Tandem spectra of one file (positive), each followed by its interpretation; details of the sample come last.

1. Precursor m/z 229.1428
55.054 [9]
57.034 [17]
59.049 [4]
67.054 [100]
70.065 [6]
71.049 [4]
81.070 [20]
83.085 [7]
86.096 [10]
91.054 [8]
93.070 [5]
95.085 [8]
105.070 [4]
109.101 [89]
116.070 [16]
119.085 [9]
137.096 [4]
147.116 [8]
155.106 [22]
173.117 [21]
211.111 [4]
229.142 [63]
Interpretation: Formula only (level 4): ion C12H21O4+; adduct uncertain. RT 154 s.
Assigned peaks: 229.142 C12H21O4+ precursor; 173.117 C9H17O3+ (loss of C3H4O); 155.106 C9H15O2+ (loss of C3H6O2); 147.116 C11H15+ (loss of CH6O4); 137.096 C9H13O+ (loss of C3H8O3); 119.085 C9H11+; 109.101 C8H13+; 105.070 C8H9+; 95.085 C7H11+; 93.070 C7H9+; 91.054 C7H7+; 83.085 C6H11+; 81.070 C6H9+; 71.049 C4H7O+; 67.054 C5H7+; 57.034 C3H5O+; 55.054 C4H7+

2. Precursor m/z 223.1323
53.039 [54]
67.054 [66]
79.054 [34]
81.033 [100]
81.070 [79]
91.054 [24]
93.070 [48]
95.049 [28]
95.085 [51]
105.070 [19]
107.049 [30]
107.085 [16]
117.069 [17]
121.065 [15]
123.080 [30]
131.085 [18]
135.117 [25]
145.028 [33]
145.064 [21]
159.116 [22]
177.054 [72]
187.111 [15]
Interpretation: The ion is C13H19O3+. Estimated probability 1.00. RT 160 s.
Assigned peaks: 187.111 C13H15O+ (loss of 2 H2O); 159.116 C12H15+ (loss of CH2O2 + H2O); 145.064 C10H9O+ (loss of C3H10O2); 135.117 C10H15+ (loss of C3H4O3); 131.085 C10H11+ (loss of C3H8O3); 123.080 C8H11O+; 121.065 C8H9O+; 117.069 C9H9+; 107.085 C8H11+; 107.049 C7H7O+; 105.070 C8H9+; 95.085 C7H11+; 95.049 C6H7O+; 93.070 C7H9+; 91.054 C7H7+; 81.070 C6H9+; 81.033 C5H5O+; 79.054 C6H7+; 67.054 C5H7+; 53.039 C4H5+

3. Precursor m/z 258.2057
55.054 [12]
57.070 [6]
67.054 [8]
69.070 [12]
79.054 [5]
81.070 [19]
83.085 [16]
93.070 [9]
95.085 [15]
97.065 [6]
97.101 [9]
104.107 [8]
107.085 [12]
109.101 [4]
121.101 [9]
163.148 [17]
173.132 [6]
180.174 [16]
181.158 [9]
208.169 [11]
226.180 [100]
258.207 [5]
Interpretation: The ion is C14H28NO3+. Estimated probability 1.00. RT 167 s.
Assigned peaks: 258.207 C14H28NO3+ precursor; 226.180 C13H24NO2+ (loss of CH4O); 208.169 C13H22NO+ (loss of CH6O2); 181.158 C12H21O+ (loss of C2H7NO2); 180.174 C12H22N+ (loss of C2H6O3); 173.132 C13H17+ (loss of CH11NO3); 163.148 C12H19+ (loss of C2H9NO3); 121.101 C9H13+; 107.085 C8H11+; 104.107 C5H14NO+; 97.101 C7H13+; 97.065 C6H9O+; 95.085 C7H11+; 93.070 C7H9+; 83.085 C6H11+; 81.070 C6H9+; 79.054 C6H7+; 69.070 C5H9+; 67.054 C5H7+; 57.070 C4H9+; 55.054 C4H7+

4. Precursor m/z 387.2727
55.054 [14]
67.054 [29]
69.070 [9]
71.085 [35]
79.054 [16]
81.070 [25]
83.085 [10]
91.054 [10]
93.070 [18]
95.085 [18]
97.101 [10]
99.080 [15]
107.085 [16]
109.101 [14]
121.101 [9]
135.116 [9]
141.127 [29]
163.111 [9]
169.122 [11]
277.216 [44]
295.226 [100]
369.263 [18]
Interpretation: Ion C21H39O6+, likely [M+H]+ of C21H38O6; structure open. Estimated probability 0.93. RT 158 s.
Assigned peaks: 369.263 C21H37O5+ (loss of H2O); 295.226 C18H31O3+ (loss of C3H8O3); 277.216 C18H29O2+; 169.122 C10H17O2+; 163.111 C11H15O+; 141.127 C9H17O+; 135.116 C10H15+; 121.101 C9H13+; 109.101 C8H13+; 107.085 C8H11+; 99.080 C6H11O+; 97.101 C7H13+; 95.085 C7H11+; 93.070 C7H9+; 91.054 C7H7+; 83.085 C6H11+; 81.070 C6H9+; 79.054 C6H7+; 71.085 C5H11+; 69.070 C5H9+; 67.054 C5H7+; 55.054 C4H7+

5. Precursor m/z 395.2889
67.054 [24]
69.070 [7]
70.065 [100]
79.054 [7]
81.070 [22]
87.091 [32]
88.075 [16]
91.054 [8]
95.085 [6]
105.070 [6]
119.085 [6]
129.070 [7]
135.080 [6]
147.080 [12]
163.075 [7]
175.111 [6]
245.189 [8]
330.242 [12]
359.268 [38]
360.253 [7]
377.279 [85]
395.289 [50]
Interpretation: Ion C22H39N2O4+, likely [M+H]+ of C22H38N2O4; structure open. Estimated probability 0.82. RT 155 s.
Assigned peaks: 395.289 C22H39N2O4+ precursor; 377.279 C22H37N2O3+ (loss of H2O); 360.253 C22H34NO3+ (loss of H2O + NH3); 359.268 C22H35N2O2+ (loss of 2 H2O); 330.242 C21H32NO2+ (loss of CH7NO2); 245.189 C17H25O+; 175.111 C12H15O+; 163.075 C10H11O2+; 147.080 C10H11O+; 135.080 C9H11O+; 129.070 C10H9+; 119.085 C9H11+; 105.070 C8H9+; 95.085 C7H11+; 91.054 C7H7+; 88.075 C4H10NO+; 87.091 C4H11N2+; 81.070 C6H9+; 79.054 C6H7+; 70.065 C4H8N+; 69.070 C5H9+; 67.054 C5H7+

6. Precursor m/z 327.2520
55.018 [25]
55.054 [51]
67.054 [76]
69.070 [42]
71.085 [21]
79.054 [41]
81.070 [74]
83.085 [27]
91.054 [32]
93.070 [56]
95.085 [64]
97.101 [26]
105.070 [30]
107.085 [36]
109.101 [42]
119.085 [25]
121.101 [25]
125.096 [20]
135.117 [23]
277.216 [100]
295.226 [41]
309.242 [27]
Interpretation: Ion C19H35O4+, likely [M+H]+ of C19H34O4; structure open. Estimated probability 0.81. RT 166 s.
Assigned peaks: 309.242 C19H33O3+ (loss of H2O); 295.226 C18H31O3+ (loss of CH4O); 277.216 C18H29O2+ (loss of CH6O2); 135.117 C10H15+; 125.096 C8H13O+; 121.101 C9H13+; 119.085 C9H11+; 109.101 C8H13+; 107.085 C8H11+; 105.070 C8H9+; 97.101 C7H13+; 95.085 C7H11+; 93.070 C7H9+; 91.054 C7H7+; 83.085 C6H11+; 81.070 C6H9+; 79.054 C6H7+; 71.085 C5H11+; 69.070 C5H9+; 67.054 C5H7+; 55.054 C4H7+; 55.018 C3H3O+

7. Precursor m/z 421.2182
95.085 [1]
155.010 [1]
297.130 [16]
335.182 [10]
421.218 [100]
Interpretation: The ion is C21H34NaO7+. Estimated probability 0.93. RT 159 s.
Assigned peaks: 421.218 C21H34NaO7+ precursor; 335.182 C17H28NaO5+ (loss of C4H6O2); 297.130 C13H22NaO6+; 95.085 C7H11+
Candidates for C21H34O7 [M+Na]+, with the chance of each: 0.07 C=C(C)C(=O)OC(CCCCCC)(CCCCCC(=O)O)C(=O)OCC1CO1; 0.04 C=C(C)C(=O)OC(CCCC)(CCCCCCCC(=O)O)C(=O)OCC1CO1; 0.89 not listed

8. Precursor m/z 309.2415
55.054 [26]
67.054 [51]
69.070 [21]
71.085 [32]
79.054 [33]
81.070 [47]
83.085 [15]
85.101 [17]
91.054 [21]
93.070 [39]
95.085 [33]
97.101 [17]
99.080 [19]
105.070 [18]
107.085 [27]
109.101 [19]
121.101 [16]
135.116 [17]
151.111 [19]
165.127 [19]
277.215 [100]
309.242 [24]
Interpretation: The ion is C19H33O3+. Likely class: Fatty Acyls. Estimated probability 1.00. RT 166 s.
Assigned peaks: 309.242 C19H33O3+ precursor; 277.215 C18H29O2+ (loss of CH4O); 165.127 C11H17O+; 151.111 C10H15O+; 135.116 C10H15+; 121.101 C9H13+; 109.101 C8H13+; 107.085 C8H11+; 105.070 C8H9+; 99.080 C6H11O+; 97.101 C7H13+; 95.085 C7H11+; 93.070 C7H9+; 91.054 C7H7+; 85.101 C6H13+; 83.085 C6H11+; 81.070 C6H9+; 79.054 C6H7+; 71.085 C5H11+; 69.070 C5H9+; 67.054 C5H7+; 55.054 C4H7+

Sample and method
Species: Mus musculus
Mass spectrometer: Q Exactive
Run details: health: uninfected; method: C8 reverse phase, positive ESI, Q Exactive Plus, ddMS2; material: stomach tissue; time: 89 days; stomach position: right
Title: Mice GIMap Stomach Positive
